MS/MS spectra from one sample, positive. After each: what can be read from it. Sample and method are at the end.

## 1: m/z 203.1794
• Mz 60.0452 Int 20
• Mz 67.0550 Int 28 = C5H7+
• Mz 81.0705 Int 47 = C6H9+
• Mz 93.0704 Int 20 = C7H9+
• Mz 95.0860 Int 74 = C7H11+
• Mz 105.0703 Int 60 = C8H9+ (loss of C7H14)
• Mz 107.0860 Int 35 = C8H11+ (loss of C7H12)
• Mz 109.1015 Int 59 = C8H13+ (loss of C7H10)
• Mz 119.0857 Int 54 = C9H11+ (loss of C6H12)
• Mz 121.1014 Int 19 = C9H13+ (loss of C6H10)
• Mz 133.1013 Int 44 = C10H13+ (loss of C5H10)
• Mz 147.1169 Int 70 = C11H15+ (loss of C4H8)
• Mz 161.1326 Int 23 = C12H17+ (loss of C3H6)
• Mz 203.1795 Int 100 = C15H23+ precursor
What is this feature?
The ion is C15H23+. Energy setting: 27.5.

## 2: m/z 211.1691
• Mz 55.0551 Int 19 = C4H7+
• Mz 67.0550 Int 32 = C5H7+
• Mz 81.0705 Int 33 = C6H9+
• Mz 95.0860 Int 45 = C7H11+
• Mz 107.0858 Int 26 = C8H11+
• Mz 109.1015 Int 100 = C8H13+
• Mz 119.0857 Int 32
• Mz 121.1014 Int 18 = C9H13+ (loss of C4H10O2)
• Mz 123.0806 Int 24 = C8H11O+ (loss of C5H12O)
• Mz 133.1013 Int 25 = C10H13+ (loss of C3H10O2)
• Mz 135.1168 Int 58 = C10H15+ (loss of C3H8O2)
• Mz 137.0961 Int 40 = C9H13O+ (loss of C4H10O)
• Mz 175.1482 Int 28 = C13H19+ (loss of 2 H2O)
• Mz 193.1588 Int 19 = C13H21O+ (loss of H2O)
What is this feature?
The ion is C13H23O2+. Energy setting: 27.5.

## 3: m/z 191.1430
• Mz 69.0707 Int 16 = C5H9+
• Mz 91.0548 Int 12 = C7H7+
• Mz 93.0704 Int 19 = C7H9+ (loss of C6H10O)
• Mz 105.0703 Int 16 = C8H9+ (loss of C5H10O)
• Mz 107.0860 Int 18 = C8H11+ (loss of C5H8O)
• Mz 121.0650 Int 22 = C8H9O+ (loss of C5H10)
• Mz 121.1014 Int 14 = C9H13+ (loss of C4H6O)
• Mz 131.0857 Int 23 = C10H11+ (loss of C3H8O)
• Mz 133.1013 Int 23 = C10H13+ (loss of C3H6O)
• Mz 145.1013 Int 24 = C11H13+ (loss of C2H6O)
• Mz 147.1168 Int 26 = C11H15+ (loss of C2H4O)
• Mz 149.1325 Int 11 = C11H17+ (loss of C2H2O)
• Mz 173.1326 Int 13 = C13H17+ (loss of H2O)
• Mz 191.1430 Int 100 = C13H19O+ precursor
Which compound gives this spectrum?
The ion is C13H19O+. Energy setting: 27.5.

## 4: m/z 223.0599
• Mz 93.0704 Int 2
• Mz 107.0859 Int 2
• Mz 180.0414 Int 2
• Mz 208.0366 Int 100 = C10H8O5+•
• Mz 209.0395 Int 2
• Mz 223.0600 Int 71 = C11H11O5+ precursor
Which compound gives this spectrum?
Ion C11H11O5+, likely [M+H]+ of C11H10O5; structure open. Energy setting: 27.5.

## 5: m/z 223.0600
• Mz 180.0418 Int 2
• Mz 208.0366 Int 100 = C10H8O5+•
• Mz 209.0400 Int 2
• Mz 223.0600 Int 65 = C11H11O5+ precursor
What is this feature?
Ion C11H11O5+, likely [M+H]+ of C11H10O5; structure open. Energy setting: 27.5.

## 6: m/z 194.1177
• Mz 80.0502 Int 12 = C5H6N+
• Mz 92.0501 Int 9 = C6H6N+
• Mz 93.0579 Int 18 = C6H7N+•
• Mz 94.0658 Int 12 = C6H8N+
• Mz 96.0449 Int 6 = C5H6NO+ (loss of C6H10O)
• Mz 106.0736 Int 6
• Mz 110.0605 Int 18 = C6H8NO+ (loss of C5H8O)
• Mz 134.0682 Int 5
• Mz 138.0550 Int 100 = C7H8NO2+ (loss of C4H8)
• Mz 145.0286 Int 7
• Mz 152.0704 Int 7 = C8H10NO2+ (loss of C3H6)
• Mz 162.0636 Int 7
• Mz 177.0550 Int 7
• Mz 194.1176 Int 18 = C11H16NO2+ precursor
Which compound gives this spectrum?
The ion is C11H16NO2+. Energy setting: 27.5.

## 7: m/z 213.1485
• Mz 55.0551 Int 79 = C4H7+
• Mz 67.0551 Int 34 = C5H7+
• Mz 69.0707 Int 19 = C5H9+
• Mz 71.0499 Int 71 = C4H7O+
• Mz 79.0548 Int 22 = C6H7+
• Mz 81.0705 Int 41 = C6H9+
• Mz 83.0862 Int 58 = C6H11+
• Mz 93.0705 Int 23 = C7H9+
• Mz 97.0652 Int 100 = C6H9O+
• Mz 97.1016 Int 65 = C7H13+
• Mz 107.0859 Int 27 = C8H11+
• Mz 125.0963 Int 43 = C8H13O+ (loss of C4H8O2)
• Mz 195.1380 Int 42 = C12H19O2+ (loss of H2O)
• Mz 213.1478 Int 98 = C12H21O3+ precursor
Identity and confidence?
The ion is C12H21O3+. Energy setting: 27.5.

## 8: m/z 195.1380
• Mz 56.9656 Int 16
• Mz 73.0292 Int 47 = C3H5O2+
• Mz 79.0549 Int 43 = C6H7+
• Mz 81.0705 Int 22 = C6H9+
• Mz 91.0548 Int 22 = C7H7+
• Mz 93.0704 Int 29 = C7H9+
• Mz 105.0703 Int 21 = C8H9+ (loss of C4H10O2)
• Mz 107.0859 Int 100 = C8H11+ (loss of C4H8O2)
• Mz 131.0856 Int 18 = C10H11+ (loss of C2H8O2)
• Mz 133.1013 Int 23 = C10H13+ (loss of C2H6O2)
• Mz 149.0962 Int 19 = C10H13O+ (loss of C2H6O)
• Mz 159.1169 Int 19 = C12H15+ (loss of 2 H2O)
• Mz 177.1275 Int 27 = C12H17O+ (loss of H2O)
• Mz 195.1380 Int 16 = C12H19O2+ precursor
What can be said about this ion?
The ion is C12H19O2+. Energy setting: 27.5.

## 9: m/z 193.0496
• Mz 67.0186 Int 3 = C4H3O+
• Mz 79.0549 Int 4 = C6H7+
• Mz 85.0290 Int 2 = C4H5O2+
• Mz 91.0547 Int 3 = C7H7+
• Mz 103.0547 Int 3 = C8H7+ (loss of C2H2O4)
• Mz 105.0703 Int 17 = C8H9+ (loss of C2O4)
• Mz 115.0545 Int 4 = C9H7+ (loss of CH2O4)
• Mz 133.0649 Int 14
• Mz 137.0597 Int 2 = C8H9O2+ (loss of C2O2)
• Mz 147.0441 Int 2 = C9H7O2+ (loss of CH2O2)
• Mz 151.0392 Int 2 = C8H7O3+ (loss of C2H2O)
• Mz 153.0182 Int 4 = C7H5O4+ (loss of C3H4)
• Mz 161.0598 Int 14
• Mz 193.0496 Int 100 = C10H9O4+ precursor
Annotation?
Ion C10H9O4+, likely [M+H]+ of C10H8O4; structure open. Energy setting: 27.5.
Possible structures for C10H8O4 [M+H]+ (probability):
- Noreugenin, Cc1cc(=O)c2c(O)cc(O)cc2o1, p=35%
- none of these, p=65%

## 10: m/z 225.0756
• Mz 65.0394 Int 3 = C5H5+
• Mz 91.0548 Int 48 = C7H7+ benzyl/tropylium
• Mz 95.0494 Int 3 = C6H7O+
• Mz 118.0417 Int 7
• Mz 119.0494 Int 54 = C8H7O+
• Mz 132.0208 Int 3
• Mz 147.0440 Int 45 = C9H7O2+ coumaroyl acylium
• Mz 149.0234 Int 8 = C8H5O3+ (loss of C3H8O2)
• Mz 157.0403 Int 4
• Mz 164.0471 Int 5
• Mz 175.0390 Int 76 = C10H7O3+ (loss of CH6O2)
• Mz 179.0701 Int 4 = C10H11O3+ (loss of CH2O2)
• Mz 192.0417 Int 25 = C10H8O4+•
• Mz 207.0652 Int 100 = C11H11O4+ (loss of H2O)
What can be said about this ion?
Level 2: Sinapic acid | C11H12O5 | [M+H]+ | COc1cc(C=CC(=O)O)cc(OC)c1O. Energy setting: 27.5.

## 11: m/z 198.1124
• Mz 55.0551 Int 9 = C4H7+
• Mz 57.0344 Int 6 = C3H5O+
• Mz 57.0708 Int 5 = C4H9+
• Mz 69.0707 Int 7 = C5H9+
• Mz 70.0659 Int 5 = C4H8N+
• Mz 71.0863 Int 31 = C5H11+
• Mz 81.0342 Int 44 = C5H5O+
• Mz 83.0134 Int 6 = C4H3O2+
• Mz 83.0862 Int 6 = C6H11+
• Mz 85.0291 Int 25 = C4H5O2+
• Mz 98.0605 Int 10 = C5H8NO+
• Mz 100.0397 Int 6 = C4H6NO2+ (loss of C6H10O)
• Mz 128.0344 Int 100 = C5H6NO3+ (loss of C5H10)
• Mz 198.1126 Int 63 = C10H16NO3+ precursor
Annotation?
The ion is C10H16NO3+. Energy setting: 27.5.

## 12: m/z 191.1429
• Mz 79.0549 Int 18 = C6H7+
• Mz 81.0706 Int 18 = C6H9+
• Mz 91.0547 Int 38 = C7H7+
• Mz 93.0703 Int 28 = C7H9+ (loss of C6H10O)
• Mz 105.0703 Int 65 = C8H9+ (loss of C5H10O)
• Mz 107.0859 Int 53 = C8H11+ (loss of C5H8O)
• Mz 119.0857 Int 26 = C9H11+ (loss of C4H8O)
• Mz 121.1013 Int 29 = C9H13+ (loss of C4H6O)
• Mz 131.0856 Int 44 = C10H11+ (loss of C3H8O)
• Mz 133.1012 Int 100 = C10H13+ (loss of C3H6O)
• Mz 135.0805 Int 18 = C9H11O+ (loss of C4H8)
• Mz 145.1012 Int 22 = C11H13+ (loss of C2H6O)
• Mz 173.1326 Int 47 = C13H17+ (loss of H2O)
• Mz 191.1429 Int 67 = C13H19O+ precursor
Which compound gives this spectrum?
The ion is C13H19O+. Energy setting: 27.5.

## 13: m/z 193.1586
• Mz 93.0704 Int 37 = C7H9+
• Mz 95.0860 Int 46 = C7H11+ (loss of C6H10O)
• Mz 105.0702 Int 88 = C8H9+ (loss of C5H12O)
• Mz 107.0859 Int 49 = C8H11+ (loss of C5H10O)
• Mz 109.1015 Int 79 = C8H13+ (loss of C5H8O)
• Mz 119.0857 Int 53 = C9H11+ (loss of C4H10O)
• Mz 123.0807 Int 43 = C8H11O+ (loss of C5H10)
• Mz 133.0649 Int 52
• Mz 133.1013 Int 90 = C10H13+ (loss of C3H8O)
• Mz 135.1169 Int 92 = C10H15+ (loss of C3H6O)
• Mz 137.0961 Int 49 = C9H13O+ (loss of C4H8)
• Mz 161.0598 Int 47
• Mz 175.1482 Int 84 = C13H19+ (loss of H2O)
• Mz 193.1587 Int 100 = C13H21O+ precursor
Best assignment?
The ion is C13H21O+. Energy setting: 27.5.

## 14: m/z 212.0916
• Mz 56.0503 Int 16 = C3H6N+
• Mz 56.9656 Int 5
• Mz 69.0343 Int 5 = C4H5O+
• Mz 82.0294 Int 50 = C4H4NO+
• Mz 84.0450 Int 15 = C4H6NO+
• Mz 84.0814 Int 12 = C5H10N+
• Mz 85.0654 Int 15 = C5H9O+
• Mz 85.0847 Int 7
• Mz 100.0397 Int 8 = C4H6NO2+
• Mz 110.0239 Int 4 = C5H4NO2+
• Mz 128.0343 Int 100 = C5H6NO3+ (loss of C5H8O)
• Mz 138.0913 Int 4 = C8H12NO+ (loss of C2H2O3)
• Mz 184.0967 Int 9 = C9H14NO3+ (loss of CO)
• Mz 212.0916 Int 9 = C10H14NO4+ precursor
Best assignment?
The ion is C10H14NO4+. Energy setting: 27.5.

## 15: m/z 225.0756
• Mz 81.0704 Int 7
• Mz 91.0548 Int 54 = C7H7+
• Mz 95.0860 Int 5
• Mz 105.0704 Int 5
• Mz 118.0417 Int 7
• Mz 119.0494 Int 55 = C8H7O+
• Mz 147.0441 Int 47 = C9H7O2+ (loss of C2H6O3)
• Mz 149.0234 Int 8 = C8H5O3+ (loss of C3H8O2)
• Mz 149.0960 Int 7
• Mz 164.0467 Int 5
• Mz 175.0390 Int 84 = C10H7O3+ (loss of CH6O2)
• Mz 179.0338 Int 8
• Mz 192.0416 Int 28 = C10H8O4+•
• Mz 207.0652 Int 100 = C11H11O4+ (loss of H2O)
What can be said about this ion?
Formula C11H12O5, ion [M+H]+. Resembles Sinapic acid (C(=Cc1cc(OC)c(O)c(OC)c1)C(=O)O) but not peak for peak; possibly an isomer. Energy setting: 27.5.

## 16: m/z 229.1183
• Mz 57.0708 Int 4
• Mz 67.0550 Int 3
• Mz 74.0244 Int 8 = C2H4NO2+
• Mz 84.0814 Int 100 = C5H10N+
• Mz 100.0397 Int 2
• Mz 118.0503 Int 2
• Mz 128.0347 Int 2
• Mz 146.0446 Int 2
• Mz 212.0918 Int 2
Best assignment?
The ion is C10H17N2O4+. Likely class: Carboxylic acids and derivatives. Energy setting: 27.5.

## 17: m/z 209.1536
• Mz 55.0551 Int 42 = C4H7+
• Mz 81.0706 Int 26 = C6H9+
• Mz 83.0498 Int 79 = C5H7O+
• Mz 95.0497 Int 51 = C6H7O+
• Mz 107.0860 Int 38 = C8H11+
• Mz 109.0651 Int 100 = C7H9O+
• Mz 109.1015 Int 30 = C8H13+
• Mz 121.1014 Int 39 = C9H13+ (loss of C4H8O2)
• Mz 125.0963 Int 42 = C8H13O+ (loss of C5H8O)
• Mz 149.0962 Int 34 = C10H13O+ (loss of C3H8O)
• Mz 151.1119 Int 33 = C10H15O+ (loss of C3H6O)
• Mz 153.0909 Int 31 = C9H13O2+ (loss of C4H8)
• Mz 191.1431 Int 34 = C13H19O+ (loss of H2O)
• Mz 209.1535 Int 54 = C13H21O2+ precursor
What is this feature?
The ion is C13H21O2+. Energy setting: 27.5.

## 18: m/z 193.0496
• Mz 67.0186 Int 3 = C4H3O+
• Mz 68.9978 Int 1 = C3HO2+
• Mz 81.0341 Int 1 = C5H5O+
• Mz 85.0291 Int 1 = C4H5O2+
• Mz 91.0548 Int 1 = C7H7+
• Mz 105.0703 Int 3 = C8H9+ (loss of C2O4)
• Mz 125.0598 Int 2
• Mz 133.0649 Int 2
• Mz 133.1012 Int 2
• Mz 147.0439 Int 2 = C9H7O2+ (loss of CH2O2)
• Mz 153.0181 Int 3 = C7H5O4+ (loss of C3H4)
• Mz 161.0601 Int 2
• Mz 169.0495 Int 2
• Mz 193.0496 Int 100 = C10H9O4+ precursor
Which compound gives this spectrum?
Ion C10H9O4+, likely [M+H]+ of C10H8O4; structure open. Energy setting: 27.5.
Possible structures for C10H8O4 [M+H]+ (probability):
- Noreugenin, Cc1cc(=O)c2c(O)cc(O)cc2o1, p=36%
- none of these, p=64%

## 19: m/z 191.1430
• Mz 91.0549 Int 38 = C7H7+
• Mz 103.0548 Int 77 = C8H7+ (loss of C5H12O)
• Mz 105.0703 Int 60 = C8H9+ (loss of C5H10O)
• Mz 107.0860 Int 47 = C8H11+ (loss of C5H8O)
• Mz 119.0860 Int 31 = C9H11+ (loss of C4H8O)
• Mz 131.0494 Int 42
• Mz 131.0857 Int 53 = C10H11+ (loss of C3H8O)
• Mz 133.1013 Int 100 = C10H13+ (loss of C3H6O)
• Mz 135.0806 Int 42 = C9H11O+ (loss of C4H8)
• Mz 145.1013 Int 44 = C11H13+ (loss of C2H6O)
• Mz 148.0521 Int 38
• Mz 163.0755 Int 43
• Mz 173.1326 Int 71 = C13H17+ (loss of H2O)
• Mz 191.1432 Int 71 = C13H19O+ precursor
What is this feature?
The ion is C13H19O+. Energy setting: 27.5.

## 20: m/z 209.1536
• Mz 81.0706 Int 20 = C6H9+
• Mz 91.0548 Int 27 = C7H7+
• Mz 93.0705 Int 19 = C7H9+
• Mz 95.0498 Int 20 = C6H7O+
• Mz 106.0417 Int 21 = C7H6O+•
• Mz 107.0860 Int 34 = C8H11+
• Mz 109.0652 Int 19 = C7H9O+
• Mz 121.0650 Int 27 = C8H9O+ (loss of C5H12O)
• Mz 121.1014 Int 22 = C9H13+ (loss of C4H8O2)
• Mz 133.1013 Int 100 = C10H13+ (loss of C3H8O2)
• Mz 135.0807 Int 25 = C9H11O+ (loss of C4H10O)
• Mz 137.0962 Int 79 = C9H13O+ (loss of C4H8O)
• Mz 149.0600 Int 26
• Mz 149.1329 Int 20 = C11H17+ (loss of C2H4O2)
Identity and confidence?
The ion is C13H21O2+. Energy setting: 27.5.
Possible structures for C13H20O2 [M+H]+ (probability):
- CC1=CC(=O)CC(C)(C)C1C=CC(C)O, p=35%
- none of these, p=65%

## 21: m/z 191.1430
• Mz 91.0548 Int 42 = C7H7+
• Mz 103.0546 Int 37 = C8H7+ (loss of C5H12O)
• Mz 105.0703 Int 57 = C8H9+ (loss of C5H10O)
• Mz 107.0859 Int 53 = C8H11+ (loss of C5H8O)
• Mz 119.0857 Int 28 = C9H11+ (loss of C4H8O)
• Mz 121.1014 Int 39 = C9H13+ (loss of C4H6O)
• Mz 131.0857 Int 71 = C10H11+ (loss of C3H8O)
• Mz 133.1013 Int 77 = C10H13+ (loss of C3H6O)
• Mz 135.0805 Int 30 = C9H11O+ (loss of C4H8)
• Mz 145.1012 Int 39 = C11H13+ (loss of C2H6O)
• Mz 149.0962 Int 30 = C10H13O+ (loss of C3H6)
• Mz 163.0753 Int 27
• Mz 173.1326 Int 58 = C13H17+ (loss of H2O)
• Mz 191.1432 Int 100 = C13H19O+ precursor
Best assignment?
The ion is C13H19O+. Energy setting: 27.5.

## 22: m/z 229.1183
• Mz 57.0706 Int 4 = C4H9+
• Mz 67.0551 Int 2
• Mz 74.0244 Int 8 = C2H4NO2+
• Mz 83.0496 Int 6 = C5H7O+
• Mz 84.0450 Int 16 = C4H6NO+
• Mz 84.0814 Int 100 = C5H10N+
• Mz 100.0394 Int 3
• Mz 128.0340 Int 3
• Mz 130.0500 Int 16 = C5H8NO3+ (loss of C5H9NO)
• Mz 146.0447 Int 2
• Mz 212.0908 Int 3
What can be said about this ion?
The ion is C10H17N2O4+. Likely class: Carboxylic acids and derivatives. Energy setting: 27.5.

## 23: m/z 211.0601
• Mz 56.9656 Int 11
• Mz 67.0551 Int 10 = C5H7+
• Mz 69.9384 Int 6
• Mz 81.0705 Int 7 = C6H9+
• Mz 91.0548 Int 8 = C7H7+
• Mz 95.0497 Int 6 = C6H7O+
• Mz 95.0860 Int 6 = C7H11+
• Mz 123.0443 Int 93 = C7H7O2+ (loss of C3H4O3)
• Mz 137.0600 Int 18 = C8H9O2+ (loss of C2H2O3)
• Mz 163.9771 Int 7
• Mz 165.0547 Int 100 = C9H9O3+ (loss of CH2O2)
• Mz 167.0703 Int 12 = C9H11O3+ (loss of CO2)
• Mz 193.0498 Int 33 = C10H9O4+ (loss of H2O)
• Mz 205.9878 Int 12
Which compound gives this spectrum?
Ion C10H11O5+, likely [M+H]+ of C10H10O5; structure open. Energy setting: 27.5.
Possible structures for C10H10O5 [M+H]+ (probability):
- Curvulinic acid, CC(=O)c1c(O)cc(O)cc1CC(=O)O, p=30%
- none of these, p=70%

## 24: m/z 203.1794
• Mz 67.0550 Int 18 = C5H7+
• Mz 81.0705 Int 43 = C6H9+
• Mz 91.0548 Int 12 = C7H7+
• Mz 93.0705 Int 19 = C7H9+
• Mz 95.0860 Int 65 = C7H11+
• Mz 105.0702 Int 40 = C8H9+ (loss of C7H14)
• Mz 107.0859 Int 37 = C8H11+ (loss of C7H12)
• Mz 109.1015 Int 36 = C8H13+ (loss of C7H10)
• Mz 119.0858 Int 32 = C9H11+ (loss of C6H12)
• Mz 121.1014 Int 15 = C9H13+ (loss of C6H10)
• Mz 133.1012 Int 28 = C10H13+ (loss of C5H10)
• Mz 147.1168 Int 50 = C11H15+ (loss of C4H8)
• Mz 161.1325 Int 19 = C12H17+ (loss of C3H6)
• Mz 203.1794 Int 100 = C15H23+ precursor
Best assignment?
The ion is C15H23+. Energy setting: 27.5.

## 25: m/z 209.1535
• Mz 55.0551 Int 38 = C4H7+
• Mz 81.0705 Int 22 = C6H9+
• Mz 83.0498 Int 84 = C5H7O+
• Mz 83.0862 Int 22 = C6H11+
• Mz 93.0703 Int 17 = C7H9+
• Mz 95.0497 Int 51 = C6H7O+
• Mz 97.0653 Int 19 = C6H9O+
• Mz 107.0859 Int 22 = C8H11+
• Mz 109.0651 Int 100 = C7H9O+
• Mz 109.1015 Int 26 = C8H13+
• Mz 151.1118 Int 19 = C10H15O+ (loss of C3H6O)
• Mz 153.0909 Int 32 = C9H13O2+ (loss of C4H8)
• Mz 167.1430 Int 32 = C11H19O+ (loss of C2H2O)
• Mz 209.1535 Int 68 = C13H21O2+ precursor
What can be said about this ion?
The ion is C13H21O2+. Energy setting: 27.5.

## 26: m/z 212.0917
• Mz 55.0187 Int 4 = C3H3O+
• Mz 56.0503 Int 16 = C3H6N+
• Mz 56.9656 Int 4
• Mz 69.0706 Int 5 = C5H9+
• Mz 82.0294 Int 48 = C4H4NO+
• Mz 84.0450 Int 16 = C4H6NO+
• Mz 85.0654 Int 14 = C5H9O+
• Mz 100.0397 Int 7 = C4H6NO2+
• Mz 110.0240 Int 8 = C5H4NO2+
• Mz 110.0969 Int 4
• Mz 128.0343 Int 100 = C5H6NO3+ (loss of C5H8O)
• Mz 138.0914 Int 4
• Mz 184.0968 Int 9 = C9H14NO3+ (loss of CO)
• Mz 212.0914 Int 8 = C10H14NO4+ precursor
Best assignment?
The ion is C10H14NO4+. Energy setting: 27.5.

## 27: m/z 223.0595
• Mz 180.0417 Int 2
• Mz 208.0365 Int 100 = C10H8O5+•
• Mz 209.0401 Int 2
• Mz 223.0599 Int 61 = C11H11O5+ precursor
Best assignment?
Ion C11H11O5+, likely [M+H]+ of C11H10O5; structure open. Energy setting: 27.5.

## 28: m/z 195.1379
• Mz 55.0551 Int 22 = C4H7+
• Mz 67.0550 Int 61 = C5H7+
• Mz 69.0707 Int 20 = C5H9+
• Mz 79.0549 Int 51 = C6H7+
• Mz 81.0705 Int 100 = C6H9+
• Mz 91.0547 Int 43 = C7H7+
• Mz 93.0704 Int 62 = C7H9+
• Mz 95.0860 Int 40 = C7H11+
• Mz 105.0703 Int 19 = C8H9+ (loss of C4H10O2)
• Mz 107.0859 Int 28 = C8H11+ (loss of C4H8O2)
• Mz 133.1013 Int 24 = C10H13+ (loss of C2H6O2)
• Mz 135.1169 Int 33 = C10H15+ (loss of C2H4O2)
• Mz 149.1325 Int 18 = C11H17+ (loss of CH2O2)
• Mz 195.1380 Int 19 = C12H19O2+ precursor
Identity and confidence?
The ion is C12H19O2+. Energy setting: 27.5.

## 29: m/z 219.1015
• Mz 91.0547 Int 21 = C7H7+
• Mz 105.0702 Int 18 = C8H9+
• Mz 129.0699 Int 46 = C10H9+ (loss of C3H6O3)
• Mz 131.0856 Int 52 = C10H11+ (loss of C3H4O3)
• Mz 141.0698 Int 39 = C11H9+ (loss of C2H6O3)
• Mz 157.0648 Int 24 = C11H9O+ (loss of C2H6O2)
• Mz 158.0726 Int 22 = C11H10O+•
• Mz 159.0805 Int 33 = C11H11O+ (loss of C2H4O2)
• Mz 174.0676 Int 81 = C11H10O2+•
• Mz 186.0675 Int 21 = C12H10O2+•
• Mz 189.0909 Int 100 = C12H13O2+ (loss of CH2O)
• Mz 201.0909 Int 42 = C13H13O2+ (loss of H2O)
• Mz 203.1431 Int 20
• Mz 219.1015 Int 92 = C13H15O3+ precursor
What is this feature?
The ion is C13H15O3+. Energy setting: 27.5.

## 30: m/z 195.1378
• Mz 67.0550 Int 42 = C5H7+
• Mz 79.0549 Int 31 = C6H7+
• Mz 81.0705 Int 100 = C6H9+
• Mz 91.0547 Int 16 = C7H7+
• Mz 93.0704 Int 52 = C7H9+
• Mz 95.0860 Int 49 = C7H11+
• Mz 107.0859 Int 23 = C8H11+ (loss of C4H8O2)
• Mz 135.1168 Int 47 = C10H15+ (loss of C2H4O2)
• Mz 145.0285 Int 12
• Mz 149.1324 Int 18 = C11H17+ (loss of CH2O2)
• Mz 159.1168 Int 17 = C12H15+ (loss of 2 H2O)
• Mz 177.0545 Int 16
• Mz 177.1274 Int 23 = C12H17O+ (loss of H2O)
• Mz 195.1379 Int 13 = C12H19O2+ precursor
Identity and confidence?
The ion is C12H19O2+. Energy setting: 27.5.

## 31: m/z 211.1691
• Mz 67.0550 Int 42 = C5H7+
• Mz 69.0706 Int 36 = C5H9+
• Mz 71.0499 Int 46 = C4H7O+
• Mz 81.0705 Int 57 = C6H9+
• Mz 93.0704 Int 47 = C7H9+
• Mz 95.0860 Int 74 = C7H11+
• Mz 107.0859 Int 53 = C8H11+
• Mz 109.1015 Int 95 = C8H13+
• Mz 119.0858 Int 42
• Mz 123.1170 Int 58 = C9H15+ (loss of C4H8O2)
• Mz 133.1013 Int 40 = C10H13+ (loss of C3H10O2)
• Mz 135.1169 Int 100 = C10H15+ (loss of C3H8O2)
• Mz 175.1482 Int 46 = C13H19+ (loss of 2 H2O)
• Mz 211.1689 Int 51 = C13H23O2+ precursor
Annotation?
The ion is C13H23O2+. Energy setting: 27.5.

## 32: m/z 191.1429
• Mz 69.0342 Int 13 = C4H5O+
• Mz 79.0549 Int 11 = C6H7+
• Mz 81.0706 Int 9 = C6H9+
• Mz 93.0704 Int 9 = C7H9+ (loss of C6H10O)
• Mz 105.0703 Int 16 = C8H9+ (loss of C5H10O)
• Mz 107.0859 Int 23 = C8H11+ (loss of C5H8O)
• Mz 121.1014 Int 16 = C9H13+ (loss of C4H6O)
• Mz 131.0856 Int 12 = C10H11+ (loss of C3H8O)
• Mz 133.1012 Int 100 = C10H13+ (loss of C3H6O)
• Mz 137.0961 Int 14 = C9H13O+ (loss of C4H6)
• Mz 145.1011 Int 10 = C11H13+ (loss of C2H6O)
• Mz 149.1325 Int 13 = C11H17+ (loss of C2H2O)
• Mz 173.1325 Int 16 = C13H17+ (loss of H2O)
• Mz 191.1430 Int 23 = C13H19O+ precursor
What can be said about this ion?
The ion is C13H19O+. Energy setting: 27.5.

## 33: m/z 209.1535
• Mz 81.0705 Int 56 = C6H9+
• Mz 91.0547 Int 67 = C7H7+
• Mz 93.0704 Int 68 = C7H9+
• Mz 95.0496 Int 77 = C6H7O+
• Mz 107.0859 Int 77 = C8H11+
• Mz 109.0650 Int 87 = C7H9O+
• Mz 121.0649 Int 86 = C8H9O+ (loss of C5H12O)
• Mz 121.1014 Int 58 = C9H13+ (loss of C4H8O2)
• Mz 149.0598 Int 81
• Mz 151.1117 Int 100 = C10H15O+ (loss of C3H6O)
• Mz 165.1274 Int 57 = C11H17O+ (loss of C2H4O)
• Mz 177.0551 Int 57
• Mz 191.1429 Int 99 = C13H19O+ (loss of H2O)
• Mz 209.1533 Int 92 = C13H21O2+ precursor
Identity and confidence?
Ion C13H21O2+, likely [M+H]+ of C13H20O2; structure open. Energy setting: 27.5.

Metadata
Study organism: Hemerocallis fulva
Mass spectrometer: Q Exactive
Dataset: Reference metabolome of Hemerocallis fulva, several tissues, redundant spectra removed
